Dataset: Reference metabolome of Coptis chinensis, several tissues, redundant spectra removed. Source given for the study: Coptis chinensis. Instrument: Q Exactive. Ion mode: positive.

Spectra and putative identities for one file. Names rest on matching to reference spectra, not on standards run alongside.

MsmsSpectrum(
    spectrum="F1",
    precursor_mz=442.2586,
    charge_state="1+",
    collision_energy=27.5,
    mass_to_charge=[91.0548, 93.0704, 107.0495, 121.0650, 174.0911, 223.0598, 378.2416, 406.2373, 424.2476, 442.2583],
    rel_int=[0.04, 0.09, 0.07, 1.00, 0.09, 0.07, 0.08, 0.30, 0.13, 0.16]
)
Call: Composition C26H36NO5+; not identified further.
Peak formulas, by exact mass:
m/z 442.2583 C26H36NO5+ (precursor)
m/z 424.2476 C26H34NO4+
m/z 406.2373 C26H32NO3+
m/z 378.2416 C25H32NO2+
m/z 223.0598 C11H11O5+
m/z 174.0911 C11H12NO+
m/z 121.0650 C8H9O+
m/z 107.0495 C7H7O+
m/z 93.0704 C7H9+
m/z 91.0548 C7H7+

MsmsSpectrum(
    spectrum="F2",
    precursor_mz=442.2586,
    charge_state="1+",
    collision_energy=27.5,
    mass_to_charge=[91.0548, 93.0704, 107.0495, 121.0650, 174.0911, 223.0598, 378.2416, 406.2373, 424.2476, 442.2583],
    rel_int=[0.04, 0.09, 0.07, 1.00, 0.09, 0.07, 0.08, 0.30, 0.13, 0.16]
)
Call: Composition C26H36NO5+; not identified further.
Peak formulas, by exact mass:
m/z 442.2583 C26H36NO5+ (precursor)
m/z 424.2476 C26H34NO4+
m/z 406.2373 C26H32NO3+
m/z 378.2416 C25H32NO2+
m/z 223.0598 C11H11O5+
m/z 174.0911 C11H12NO+
m/z 121.0650 C8H9O+
m/z 107.0495 C7H7O+
m/z 93.0704 C7H9+
m/z 91.0548 C7H7+

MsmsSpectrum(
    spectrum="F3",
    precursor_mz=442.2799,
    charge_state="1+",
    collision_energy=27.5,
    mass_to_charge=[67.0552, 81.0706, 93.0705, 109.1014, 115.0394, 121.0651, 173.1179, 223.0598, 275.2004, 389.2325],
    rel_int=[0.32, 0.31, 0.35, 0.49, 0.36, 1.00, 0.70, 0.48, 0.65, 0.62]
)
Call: Composition C23H40NO7+; not identified further.
Peak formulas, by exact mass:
m/z 389.2325 C23H33O5+
m/z 275.2004 C18H27O2+
m/z 223.0598 C11H11O5+
m/z 173.1179 C9H17O3+
m/z 121.0651 C8H9O+
m/z 115.0394 C5H7O3+
m/z 109.1014 C8H13+
m/z 93.0705 C7H9+
m/z 81.0706 C6H9+
m/z 67.0552 C5H7+

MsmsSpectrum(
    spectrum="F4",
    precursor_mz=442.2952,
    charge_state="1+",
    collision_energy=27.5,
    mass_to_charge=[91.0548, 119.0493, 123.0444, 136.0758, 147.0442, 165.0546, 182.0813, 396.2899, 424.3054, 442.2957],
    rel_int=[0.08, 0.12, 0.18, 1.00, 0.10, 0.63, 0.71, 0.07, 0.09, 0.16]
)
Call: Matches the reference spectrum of FA 18:3 amide of tyrosine: C27H39NO4, ion [M+H]+.
Peak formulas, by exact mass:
m/z 442.2957 C27H40NO4+ (precursor)
m/z 396.2899 C26H38NO2+
m/z 182.0813 C9H12NO3+
m/z 165.0546 C9H9O3+
m/z 147.0442 C9H7O2+
m/z 136.0758 C8H10NO+
m/z 123.0444 C7H7O2+
m/z 119.0493 C8H7O+
m/z 91.0548 C7H7+

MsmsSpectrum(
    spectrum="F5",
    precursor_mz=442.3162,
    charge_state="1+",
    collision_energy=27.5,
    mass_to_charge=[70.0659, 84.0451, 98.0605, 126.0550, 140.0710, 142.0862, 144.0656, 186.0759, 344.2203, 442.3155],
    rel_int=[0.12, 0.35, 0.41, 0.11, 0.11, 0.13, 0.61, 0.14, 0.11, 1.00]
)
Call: Composition C24H44NO6+; not identified further.
Peak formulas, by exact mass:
m/z 442.3155 C24H44NO6+ (precursor)
m/z 186.0759 C8H12NO4+
m/z 144.0656 C6H10NO3+
m/z 142.0862 C7H12NO2+
m/z 140.0710 C7H10NO2+
m/z 126.0550 C6H8NO2+
m/z 98.0605 C5H8NO+
m/z 84.0451 C4H6NO+
m/z 70.0659 C4H8N+

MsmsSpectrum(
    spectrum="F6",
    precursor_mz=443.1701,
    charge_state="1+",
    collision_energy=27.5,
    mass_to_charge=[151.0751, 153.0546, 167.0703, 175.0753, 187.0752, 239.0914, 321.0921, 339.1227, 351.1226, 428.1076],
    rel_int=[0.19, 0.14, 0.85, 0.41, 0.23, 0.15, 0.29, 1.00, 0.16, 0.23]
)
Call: Composition C24H27O8+; not identified further.
Peak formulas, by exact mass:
m/z 351.1226 C21H19O5+
m/z 339.1227 C20H19O5+
m/z 239.0914 C12H15O5+
m/z 187.0752 C12H11O2+
m/z 175.0753 C11H11O2+
m/z 167.0703 C9H11O3+
m/z 153.0546 C8H9O3+
m/z 151.0751 C9H11O2+

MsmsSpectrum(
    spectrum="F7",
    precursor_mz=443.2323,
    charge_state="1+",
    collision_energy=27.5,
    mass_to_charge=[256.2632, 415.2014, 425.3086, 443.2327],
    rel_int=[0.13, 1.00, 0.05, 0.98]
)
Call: Composition C28H31N2O3+; not identified further. Class: Benzopyrans.
Peak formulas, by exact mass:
m/z 443.2327 C28H31N2O3+ (precursor)
m/z 415.2014 C26H27N2O3+

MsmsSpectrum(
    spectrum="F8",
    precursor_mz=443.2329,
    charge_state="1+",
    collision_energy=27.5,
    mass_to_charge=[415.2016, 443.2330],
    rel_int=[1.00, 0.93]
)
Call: Composition C28H31N2O3+; not identified further.
Peak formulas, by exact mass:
m/z 443.2330 C28H31N2O3+ (precursor)
m/z 415.2016 C26H27N2O3+

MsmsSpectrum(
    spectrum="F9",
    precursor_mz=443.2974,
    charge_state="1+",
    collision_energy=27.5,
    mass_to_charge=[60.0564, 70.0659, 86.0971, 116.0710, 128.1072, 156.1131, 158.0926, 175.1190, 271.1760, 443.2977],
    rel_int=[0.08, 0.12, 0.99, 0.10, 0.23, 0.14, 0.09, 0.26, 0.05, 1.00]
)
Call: C20H39N6O5+; most likely C20H38N6O5 as [M+H]+. No structure assigned.
Peak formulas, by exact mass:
m/z 443.2977 C20H39N6O5+ (precursor)
m/z 271.1760 C12H23N4O3+
m/z 175.1190 C6H15N4O2+
m/z 158.0926 C6H12N3O2+
m/z 156.1131 C7H14N3O+
m/z 128.1072 C7H14NO+
m/z 116.0710 C5H10NO2+
m/z 86.0971 C5H12N+
m/z 70.0659 C4H8N+
Possible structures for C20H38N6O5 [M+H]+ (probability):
Leupeptin acid, CC(=O)NC(CC(C)C)C(=O)NC(CC(C)C)C(=O)NC(CCCN=C(N)N)C(=O)O (0.30)
none of these (0.70)

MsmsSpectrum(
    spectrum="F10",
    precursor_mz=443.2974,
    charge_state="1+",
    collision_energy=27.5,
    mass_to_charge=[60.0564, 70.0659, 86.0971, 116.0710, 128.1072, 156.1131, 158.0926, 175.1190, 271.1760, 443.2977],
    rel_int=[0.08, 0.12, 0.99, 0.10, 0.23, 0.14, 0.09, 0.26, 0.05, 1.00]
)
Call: C20H39N6O5+; most likely C20H38N6O5 as [M+H]+. No structure assigned.
Peak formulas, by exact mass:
m/z 443.2977 C20H39N6O5+ (precursor)
m/z 271.1760 C12H23N4O3+
m/z 175.1190 C6H15N4O2+
m/z 158.0926 C6H12N3O2+
m/z 156.1131 C7H14N3O+
m/z 128.1072 C7H14NO+
m/z 116.0710 C5H10NO2+
m/z 86.0971 C5H12N+
m/z 70.0659 C4H8N+
Possible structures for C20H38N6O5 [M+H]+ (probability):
Leupeptin acid, CC(=O)NC(CC(C)C)C(=O)NC(CC(C)C)C(=O)NC(CCCN=C(N)N)C(=O)O (0.30)
none of these (0.70)

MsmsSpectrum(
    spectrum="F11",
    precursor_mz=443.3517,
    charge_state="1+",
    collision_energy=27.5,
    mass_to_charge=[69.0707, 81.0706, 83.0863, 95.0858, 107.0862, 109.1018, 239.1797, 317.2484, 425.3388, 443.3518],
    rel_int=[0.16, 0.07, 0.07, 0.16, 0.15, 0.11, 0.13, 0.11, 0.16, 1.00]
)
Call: Composition C29H47O3+; not identified further.
Peak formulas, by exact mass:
m/z 443.3518 C29H47O3+ (precursor)
m/z 317.2484 C21H33O2+
m/z 239.1797 C18H23+
m/z 109.1018 C8H13+
m/z 107.0862 C8H11+
m/z 95.0858 C7H11+
m/z 83.0863 C6H11+
m/z 81.0706 C6H9+
m/z 69.0707 C5H9+

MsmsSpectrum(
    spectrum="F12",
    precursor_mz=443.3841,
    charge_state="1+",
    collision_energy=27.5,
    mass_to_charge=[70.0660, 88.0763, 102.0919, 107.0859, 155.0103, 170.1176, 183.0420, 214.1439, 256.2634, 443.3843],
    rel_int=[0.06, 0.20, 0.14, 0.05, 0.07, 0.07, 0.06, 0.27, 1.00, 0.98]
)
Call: Tentative composition C25H51N2O4+.
Peak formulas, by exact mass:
m/z 443.3843 C25H51N2O4+ (precursor)
m/z 256.2634 C16H34NO+
m/z 214.1439 C11H20NO3+
m/z 170.1176 C9H16NO2+
m/z 107.0859 C8H11+
m/z 102.0919 C5H12NO+
m/z 88.0763 C4H10NO+
m/z 70.0660 C4H8N+

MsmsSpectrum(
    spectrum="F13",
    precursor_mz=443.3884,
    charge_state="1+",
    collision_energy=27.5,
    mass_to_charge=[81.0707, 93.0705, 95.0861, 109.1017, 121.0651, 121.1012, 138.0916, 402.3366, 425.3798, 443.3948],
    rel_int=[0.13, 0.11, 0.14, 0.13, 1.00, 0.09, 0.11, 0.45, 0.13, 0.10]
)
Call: Composition C30H51O2+; not identified further.
Peak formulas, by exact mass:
m/z 425.3798 C30H49O+
m/z 121.1012 C9H13+
m/z 121.0651 C8H9O+
m/z 109.1017 C8H13+
m/z 95.0861 C7H11+
m/z 93.0705 C7H9+
m/z 81.0707 C6H9+

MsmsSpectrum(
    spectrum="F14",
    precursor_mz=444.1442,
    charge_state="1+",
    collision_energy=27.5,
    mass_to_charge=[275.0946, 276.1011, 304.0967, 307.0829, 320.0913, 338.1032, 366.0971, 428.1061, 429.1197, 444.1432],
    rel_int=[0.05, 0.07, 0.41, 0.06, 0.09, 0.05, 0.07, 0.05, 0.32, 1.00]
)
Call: Composition C26H22NO6+; not identified further.
Peak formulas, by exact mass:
m/z 444.1432 C26H22NO6+ (precursor)
m/z 429.1197 C25H19NO6+•
m/z 366.0971 C20H16NO6+
m/z 338.1032 C19H16NO5+
m/z 320.0913 C19H14NO4+
m/z 307.0829 C18H13NO4+•
m/z 304.0967 C19H14NO3+
m/z 276.1011 C18H14NO2+
m/z 275.0946 C18H13NO2+•

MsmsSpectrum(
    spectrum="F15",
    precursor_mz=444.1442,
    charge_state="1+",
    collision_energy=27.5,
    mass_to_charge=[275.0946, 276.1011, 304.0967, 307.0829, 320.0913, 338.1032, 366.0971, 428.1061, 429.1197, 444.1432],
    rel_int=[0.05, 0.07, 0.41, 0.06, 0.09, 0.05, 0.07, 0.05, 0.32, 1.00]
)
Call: Composition C26H22NO6+; not identified further.
Peak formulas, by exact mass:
m/z 444.1432 C26H22NO6+ (precursor)
m/z 429.1197 C25H19NO6+•
m/z 366.0971 C20H16NO6+
m/z 338.1032 C19H16NO5+
m/z 320.0913 C19H14NO4+
m/z 307.0829 C18H13NO4+•
m/z 304.0967 C19H14NO3+
m/z 276.1011 C18H14NO2+
m/z 275.0946 C18H13NO2+•

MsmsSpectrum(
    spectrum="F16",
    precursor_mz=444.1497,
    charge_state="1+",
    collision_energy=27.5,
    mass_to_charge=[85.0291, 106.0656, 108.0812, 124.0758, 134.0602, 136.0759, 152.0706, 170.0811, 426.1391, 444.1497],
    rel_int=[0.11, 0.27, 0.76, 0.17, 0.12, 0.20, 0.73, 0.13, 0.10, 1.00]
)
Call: Tentative composition C19H26NO11+.
Peak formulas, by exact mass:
m/z 444.1497 C19H26NO11+ (precursor)
m/z 426.1391 C19H24NO10+
m/z 170.0811 C8H12NO3+
m/z 152.0706 C8H10NO2+
m/z 136.0759 C8H10NO+
m/z 134.0602 C8H8NO+
m/z 124.0758 C7H10NO+
m/z 108.0812 C7H10N+
m/z 106.0656 C7H8N+
m/z 85.0291 C4H5O2+

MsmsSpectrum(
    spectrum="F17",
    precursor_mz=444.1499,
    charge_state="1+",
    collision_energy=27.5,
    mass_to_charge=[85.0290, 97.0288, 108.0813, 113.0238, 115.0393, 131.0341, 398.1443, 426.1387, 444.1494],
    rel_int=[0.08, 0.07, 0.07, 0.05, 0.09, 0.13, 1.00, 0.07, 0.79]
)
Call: Tentative composition C19H26NO11+.
Peak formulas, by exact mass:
m/z 444.1494 C19H26NO11+ (precursor)
m/z 426.1387 C19H24NO10+
m/z 398.1443 C18H24NO9+
m/z 131.0341 C5H7O4+
m/z 115.0393 C5H7O3+
m/z 113.0238 C5H5O3+
m/z 108.0813 C7H10N+
m/z 97.0288 C5H5O2+
m/z 85.0290 C4H5O2+

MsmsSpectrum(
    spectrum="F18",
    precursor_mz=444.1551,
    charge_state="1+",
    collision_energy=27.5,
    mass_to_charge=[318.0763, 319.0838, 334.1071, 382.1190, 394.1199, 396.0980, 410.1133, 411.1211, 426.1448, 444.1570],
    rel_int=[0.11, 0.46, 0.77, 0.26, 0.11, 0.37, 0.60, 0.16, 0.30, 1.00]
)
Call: C25H22N3O5+; most likely C25H21N3O5 as [M+H]+. No structure assigned.
Peak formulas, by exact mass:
m/z 444.1570 C25H22N3O5+ (precursor)
m/z 426.1448 C25H20N3O4+
m/z 411.1211 C24H17N3O4+•
m/z 410.1133 C24H16N3O4+
m/z 396.0980 C23H14N3O4+
m/z 394.1199 C24H16N3O3+
m/z 382.1190 C23H16N3O3+
m/z 334.1071 C20H16NO4+
m/z 319.0838 C19H13NO4+•
m/z 318.0763 C19H12NO4+

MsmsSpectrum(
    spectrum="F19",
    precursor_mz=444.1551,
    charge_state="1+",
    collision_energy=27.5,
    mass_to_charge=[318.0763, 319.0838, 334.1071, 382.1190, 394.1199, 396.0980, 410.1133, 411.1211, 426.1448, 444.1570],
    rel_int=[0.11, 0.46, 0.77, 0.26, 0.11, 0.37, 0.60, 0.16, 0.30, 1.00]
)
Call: C25H22N3O5+; most likely C25H21N3O5 as [M+H]+. No structure assigned.
Peak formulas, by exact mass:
m/z 444.1570 C25H22N3O5+ (precursor)
m/z 426.1448 C25H20N3O4+
m/z 411.1211 C24H17N3O4+•
m/z 410.1133 C24H16N3O4+
m/z 396.0980 C23H14N3O4+
m/z 394.1199 C24H16N3O3+
m/z 382.1190 C23H16N3O3+
m/z 334.1071 C20H16NO4+
m/z 319.0838 C19H13NO4+•
m/z 318.0763 C19H12NO4+

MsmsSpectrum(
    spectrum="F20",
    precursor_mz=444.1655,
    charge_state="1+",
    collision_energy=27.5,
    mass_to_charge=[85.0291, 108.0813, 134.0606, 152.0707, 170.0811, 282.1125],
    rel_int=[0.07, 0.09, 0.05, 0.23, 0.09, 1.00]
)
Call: Tentative composition C23H26NO8+.
Peak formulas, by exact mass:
m/z 282.1125 C17H16NO3+
m/z 170.0811 C8H12NO3+
m/z 152.0707 C8H10NO2+
m/z 134.0606 C8H8NO+
m/z 108.0813 C7H10N+
m/z 85.0291 C4H5O2+

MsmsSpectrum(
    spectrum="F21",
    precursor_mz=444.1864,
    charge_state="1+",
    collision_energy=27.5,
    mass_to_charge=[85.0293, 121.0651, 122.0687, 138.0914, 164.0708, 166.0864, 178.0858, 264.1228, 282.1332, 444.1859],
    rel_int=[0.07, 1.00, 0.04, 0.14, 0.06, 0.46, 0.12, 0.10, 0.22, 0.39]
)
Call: Tentative composition C20H30NO10+.
Peak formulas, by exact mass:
m/z 444.1859 C20H30NO10+ (precursor)
m/z 282.1332 C14H20NO5+
m/z 264.1228 C14H18NO4+
m/z 178.0858 C10H12NO2+
m/z 166.0864 C9H12NO2+
m/z 164.0708 C9H10NO2+
m/z 138.0914 C8H12NO+
m/z 121.0651 C8H9O+
m/z 85.0293 C4H5O2+

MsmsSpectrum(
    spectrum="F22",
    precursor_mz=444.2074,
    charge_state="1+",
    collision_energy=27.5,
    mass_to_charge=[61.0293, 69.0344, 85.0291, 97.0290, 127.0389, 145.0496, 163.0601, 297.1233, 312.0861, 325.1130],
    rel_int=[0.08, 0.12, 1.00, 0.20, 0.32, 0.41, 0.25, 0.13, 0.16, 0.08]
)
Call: C17H34NO12+; most likely C17H30O12 as [M+NH4]+. No structure assigned.
Peak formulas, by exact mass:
m/z 325.1130 C12H21O10+
m/z 163.0601 C6H11O5+
m/z 145.0496 C6H9O4+
m/z 127.0389 C6H7O3+
m/z 97.0290 C5H5O2+
m/z 85.0291 C4H5O2+
m/z 69.0344 C4H5O+
m/z 61.0293 C2H5O2+

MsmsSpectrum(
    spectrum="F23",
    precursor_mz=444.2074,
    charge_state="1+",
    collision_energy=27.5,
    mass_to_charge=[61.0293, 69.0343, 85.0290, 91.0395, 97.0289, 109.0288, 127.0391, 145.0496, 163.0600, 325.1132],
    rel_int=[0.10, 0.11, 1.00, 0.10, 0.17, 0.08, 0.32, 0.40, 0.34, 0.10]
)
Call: C17H34NO12+; most likely C17H30O12 as [M+NH4]+. No structure assigned.
Peak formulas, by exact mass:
m/z 325.1132 C12H21O10+
m/z 163.0600 C6H11O5+
m/z 145.0496 C6H9O4+
m/z 127.0391 C6H7O3+
m/z 109.0288 C6H5O2+
m/z 97.0289 C5H5O2+
m/z 91.0395 C3H7O3+
m/z 85.0290 C4H5O2+
m/z 69.0343 C4H5O+
m/z 61.0293 C2H5O2+

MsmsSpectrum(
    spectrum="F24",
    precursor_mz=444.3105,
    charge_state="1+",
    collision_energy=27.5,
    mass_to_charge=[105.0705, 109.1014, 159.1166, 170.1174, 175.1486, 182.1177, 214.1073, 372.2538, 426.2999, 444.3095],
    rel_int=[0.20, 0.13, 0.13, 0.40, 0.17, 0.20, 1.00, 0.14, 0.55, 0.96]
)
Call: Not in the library, but it fragments like a known compound (CCC(C)c1c(O)c(C(=O)C2C3C(C)CC(C)CC3C=CC2C2(C)OC2C)c(O)n1C) offset by +14.0157 = +CH2. Likely C27H41NO4, observed as [M+H]+. Likely change: one more CH2 (methylated form or homolog). The scaffold is a hypothesis.
Peak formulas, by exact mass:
m/z 444.3095 C27H42NO4+ (precursor)
m/z 426.2999 C27H40NO3+
m/z 372.2538 C23H34NO3+
m/z 214.1073 C10H16NO4+
m/z 182.1177 C10H16NO2+
m/z 175.1486 C13H19+
m/z 170.1174 C9H16NO2+
m/z 159.1166 C12H15+
m/z 109.1014 C8H13+
m/z 105.0705 C8H9+

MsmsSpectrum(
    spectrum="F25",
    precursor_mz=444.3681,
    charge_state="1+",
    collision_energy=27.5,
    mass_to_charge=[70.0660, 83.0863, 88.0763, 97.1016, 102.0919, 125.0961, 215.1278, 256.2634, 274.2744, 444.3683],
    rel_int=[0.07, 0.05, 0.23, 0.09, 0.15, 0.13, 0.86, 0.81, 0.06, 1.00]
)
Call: Tentative composition C25H50NO5+.
Peak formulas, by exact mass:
m/z 444.3683 C25H50NO5+ (precursor)
m/z 274.2744 C16H36NO2+
m/z 256.2634 C16H34NO+
m/z 215.1278 C11H19O4+
m/z 125.0961 C8H13O+
m/z 102.0919 C5H12NO+
m/z 97.1016 C7H13+
m/z 88.0763 C4H10NO+
m/z 83.0863 C6H11+
m/z 70.0660 C4H8N+

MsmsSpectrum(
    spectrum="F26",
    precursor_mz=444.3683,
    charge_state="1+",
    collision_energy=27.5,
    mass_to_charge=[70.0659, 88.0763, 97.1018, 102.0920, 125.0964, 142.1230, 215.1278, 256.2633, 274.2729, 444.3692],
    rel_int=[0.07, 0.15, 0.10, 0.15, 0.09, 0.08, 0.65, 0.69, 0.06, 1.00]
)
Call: Tentative composition C25H50NO5+.
Peak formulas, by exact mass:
m/z 444.3692 C25H50NO5+ (precursor)
m/z 256.2633 C16H34NO+
m/z 215.1278 C11H19O4+
m/z 142.1230 C8H16NO+
m/z 125.0964 C8H13O+
m/z 102.0920 C5H12NO+
m/z 97.1018 C7H13+
m/z 88.0763 C4H10NO+
m/z 70.0659 C4H8N+

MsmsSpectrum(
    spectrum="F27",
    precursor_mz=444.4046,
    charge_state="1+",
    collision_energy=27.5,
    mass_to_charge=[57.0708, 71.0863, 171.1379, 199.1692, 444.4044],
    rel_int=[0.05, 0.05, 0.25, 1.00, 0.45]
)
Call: Tentative composition C26H54NO4+. Class: Fatty Acyls.
Peak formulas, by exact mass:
m/z 444.4044 C26H54NO4+ (precursor)
m/z 199.1692 C12H23O2+
m/z 171.1379 C10H19O2+
m/z 71.0863 C5H11+
m/z 57.0708 C4H9+

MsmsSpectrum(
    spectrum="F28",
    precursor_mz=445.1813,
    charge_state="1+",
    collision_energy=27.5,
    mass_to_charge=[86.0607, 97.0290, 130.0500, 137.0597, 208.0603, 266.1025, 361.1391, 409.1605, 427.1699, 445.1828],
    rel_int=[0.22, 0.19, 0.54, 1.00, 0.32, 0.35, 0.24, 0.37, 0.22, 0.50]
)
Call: C19H29N2O10+; most likely C19H28N2O10 as [M+H]+. No structure assigned.
Peak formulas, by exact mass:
m/z 445.1828 C19H29N2O10+ (precursor)
m/z 427.1699 C19H27N2O9+
m/z 409.1605 C19H25N2O8+
m/z 361.1391 C18H21N2O6+
m/z 266.1025 C13H16NO5+
m/z 208.0603 C10H10NO4+
m/z 137.0597 C8H9O2+
m/z 130.0500 C5H8NO3+
m/z 97.0290 C5H5O2+
m/z 86.0607 C4H8NO+
Possible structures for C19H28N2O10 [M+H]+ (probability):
O=C(CCC(NCC(=O)C(O)C(O)C(O)CO)C(=O)O)NCCc1ccc(O)c(O)c1 (in silico) (0.08)
NC(=O)CCC(NCC1(O)OCC(O)C(O)C1O)C(=O)OCCc1ccc(O)c(O)c1 (in silico) (0.06)
none of these (0.86)

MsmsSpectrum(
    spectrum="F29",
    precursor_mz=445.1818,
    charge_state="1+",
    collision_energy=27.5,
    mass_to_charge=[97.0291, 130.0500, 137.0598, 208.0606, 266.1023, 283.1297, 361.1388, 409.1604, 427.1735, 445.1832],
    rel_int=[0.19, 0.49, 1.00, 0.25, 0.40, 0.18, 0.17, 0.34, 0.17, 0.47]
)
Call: C19H29N2O10+; most likely C19H28N2O10 as [M+H]+. No structure assigned.
Peak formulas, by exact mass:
m/z 445.1832 C19H29N2O10+ (precursor)
m/z 409.1604 C19H25N2O8+
m/z 361.1388 C18H21N2O6+
m/z 283.1297 C13H19N2O5+
m/z 266.1023 C13H16NO5+
m/z 208.0606 C10H10NO4+
m/z 137.0598 C8H9O2+
m/z 130.0500 C5H8NO3+
m/z 97.0291 C5H5O2+
Possible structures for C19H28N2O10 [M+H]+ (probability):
O=C(CCC(NCC(=O)C(O)C(O)C(O)CO)C(=O)O)NCCc1ccc(O)c(O)c1 (in silico) (0.08)
NC(=O)CCC(NCC1(O)OCC(O)C(O)C1O)C(=O)OCCc1ccc(O)c(O)c1 (in silico) (0.06)
none of these (0.86)

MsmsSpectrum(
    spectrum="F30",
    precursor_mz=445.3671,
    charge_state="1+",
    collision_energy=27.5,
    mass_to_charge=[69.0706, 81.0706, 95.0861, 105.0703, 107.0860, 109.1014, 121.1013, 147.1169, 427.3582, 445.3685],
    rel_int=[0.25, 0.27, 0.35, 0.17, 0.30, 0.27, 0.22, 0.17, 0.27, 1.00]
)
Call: Composition C29H49O3+; not identified further.
Peak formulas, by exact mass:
m/z 445.3685 C29H49O3+ (precursor)
m/z 427.3582 C29H47O2+
m/z 147.1169 C11H15+
m/z 121.1013 C9H13+
m/z 109.1014 C8H13+
m/z 107.0860 C8H11+
m/z 105.0703 C8H9+
m/z 95.0861 C7H11+
m/z 81.0706 C6H9+
m/z 69.0706 C5H9+

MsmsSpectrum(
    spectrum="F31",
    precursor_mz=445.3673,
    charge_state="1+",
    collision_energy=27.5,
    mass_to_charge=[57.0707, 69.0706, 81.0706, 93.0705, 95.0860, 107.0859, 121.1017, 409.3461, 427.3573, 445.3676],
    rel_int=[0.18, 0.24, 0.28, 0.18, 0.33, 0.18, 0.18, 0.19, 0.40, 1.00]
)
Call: Composition C29H49O3+; not identified further.
Peak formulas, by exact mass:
m/z 445.3676 C29H49O3+ (precursor)
m/z 427.3573 C29H47O2+
m/z 409.3461 C29H45O+
m/z 121.1017 C9H13+
m/z 107.0859 C8H11+
m/z 95.0860 C7H11+
m/z 93.0705 C7H9+
m/z 81.0706 C6H9+
m/z 69.0706 C5H9+
m/z 57.0707 C4H9+

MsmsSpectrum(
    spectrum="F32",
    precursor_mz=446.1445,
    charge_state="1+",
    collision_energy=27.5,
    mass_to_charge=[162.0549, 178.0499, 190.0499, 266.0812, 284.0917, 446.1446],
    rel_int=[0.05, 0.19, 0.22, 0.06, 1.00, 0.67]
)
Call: Composition C22H24NO9+; not identified further.
Peak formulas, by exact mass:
m/z 446.1446 C22H24NO9+ (precursor)
m/z 284.0917 C16H14NO4+
m/z 266.0812 C16H12NO3+
m/z 190.0499 C10H8NO3+
m/z 178.0499 C9H8NO3+
m/z 162.0549 C9H8NO2+

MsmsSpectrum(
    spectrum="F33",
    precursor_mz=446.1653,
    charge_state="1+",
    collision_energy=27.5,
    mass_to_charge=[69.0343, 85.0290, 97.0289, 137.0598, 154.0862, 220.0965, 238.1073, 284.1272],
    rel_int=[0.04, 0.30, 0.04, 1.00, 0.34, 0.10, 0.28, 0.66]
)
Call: Tentative composition C19H28NO11+.
Peak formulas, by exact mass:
m/z 284.1272 C17H18NO3+
m/z 238.1073 C12H16NO4+
m/z 220.0965 C12H14NO3+
m/z 154.0862 C8H12NO2+
m/z 137.0598 C8H9O2+
m/z 97.0289 C5H5O2+
m/z 85.0290 C4H5O2+
m/z 69.0343 C4H5O+

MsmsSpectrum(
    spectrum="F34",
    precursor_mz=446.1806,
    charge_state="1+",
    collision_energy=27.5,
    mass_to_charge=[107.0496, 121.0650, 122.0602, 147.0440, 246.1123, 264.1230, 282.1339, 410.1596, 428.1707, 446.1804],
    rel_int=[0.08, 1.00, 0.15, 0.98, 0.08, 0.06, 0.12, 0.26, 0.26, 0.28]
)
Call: Composition C23H28NO8+; not identified further.
Peak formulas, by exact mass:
m/z 446.1804 C23H28NO8+ (precursor)
m/z 428.1707 C23H26NO7+
m/z 410.1596 C23H24NO6+
m/z 282.1339 C14H20NO5+
m/z 264.1230 C14H18NO4+
m/z 246.1123 C14H16NO3+
m/z 147.0440 C9H7O2+
m/z 122.0602 C7H8NO+
m/z 121.0650 C8H9O+
m/z 107.0496 C7H7O+

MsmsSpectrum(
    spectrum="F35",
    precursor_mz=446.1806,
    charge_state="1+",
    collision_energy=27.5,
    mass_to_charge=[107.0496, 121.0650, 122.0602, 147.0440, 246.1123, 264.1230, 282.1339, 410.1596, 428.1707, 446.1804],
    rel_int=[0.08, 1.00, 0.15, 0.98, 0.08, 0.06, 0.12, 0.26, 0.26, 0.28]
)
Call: Composition C23H28NO8+; not identified further.
Peak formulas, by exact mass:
m/z 446.1804 C23H28NO8+ (precursor)
m/z 428.1707 C23H26NO7+
m/z 410.1596 C23H24NO6+
m/z 282.1339 C14H20NO5+
m/z 264.1230 C14H18NO4+
m/z 246.1123 C14H16NO3+
m/z 147.0440 C9H7O2+
m/z 122.0602 C7H8NO+
m/z 121.0650 C8H9O+
m/z 107.0496 C7H7O+

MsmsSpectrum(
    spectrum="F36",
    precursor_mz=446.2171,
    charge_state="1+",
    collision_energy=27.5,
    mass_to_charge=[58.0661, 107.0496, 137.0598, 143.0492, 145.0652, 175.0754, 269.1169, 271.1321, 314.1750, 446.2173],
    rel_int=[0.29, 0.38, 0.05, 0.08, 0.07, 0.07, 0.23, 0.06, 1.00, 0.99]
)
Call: Composition C24H32NO7+; not identified further.
Peak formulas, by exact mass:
m/z 446.2173 C24H32NO7+ (precursor)
m/z 314.1750 C19H24NO3+
m/z 271.1321 C17H19O3+
m/z 269.1169 C17H17O3+
m/z 175.0754 C11H11O2+
m/z 145.0652 C10H9O+
m/z 143.0492 C10H7O+
m/z 137.0598 C8H9O2+
m/z 107.0496 C7H7O+
m/z 58.0661 C3H8N+

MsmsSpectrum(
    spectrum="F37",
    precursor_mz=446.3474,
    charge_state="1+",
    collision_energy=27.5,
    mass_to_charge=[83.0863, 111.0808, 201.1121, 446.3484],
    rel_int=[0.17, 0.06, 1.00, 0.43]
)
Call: Tentative composition C24H48NO6+.
Peak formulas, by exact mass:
m/z 446.3484 C24H48NO6+ (precursor)
m/z 201.1121 C10H17O4+
m/z 111.0808 C7H11O+
m/z 83.0863 C6H11+

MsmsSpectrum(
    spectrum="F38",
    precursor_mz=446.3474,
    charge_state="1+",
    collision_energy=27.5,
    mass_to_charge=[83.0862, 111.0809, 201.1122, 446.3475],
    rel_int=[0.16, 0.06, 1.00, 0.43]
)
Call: Tentative composition C24H48NO6+.
Peak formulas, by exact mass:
m/z 446.3475 C24H48NO6+ (precursor)
m/z 201.1122 C10H17O4+
m/z 111.0809 C7H11O+
m/z 83.0862 C6H11+
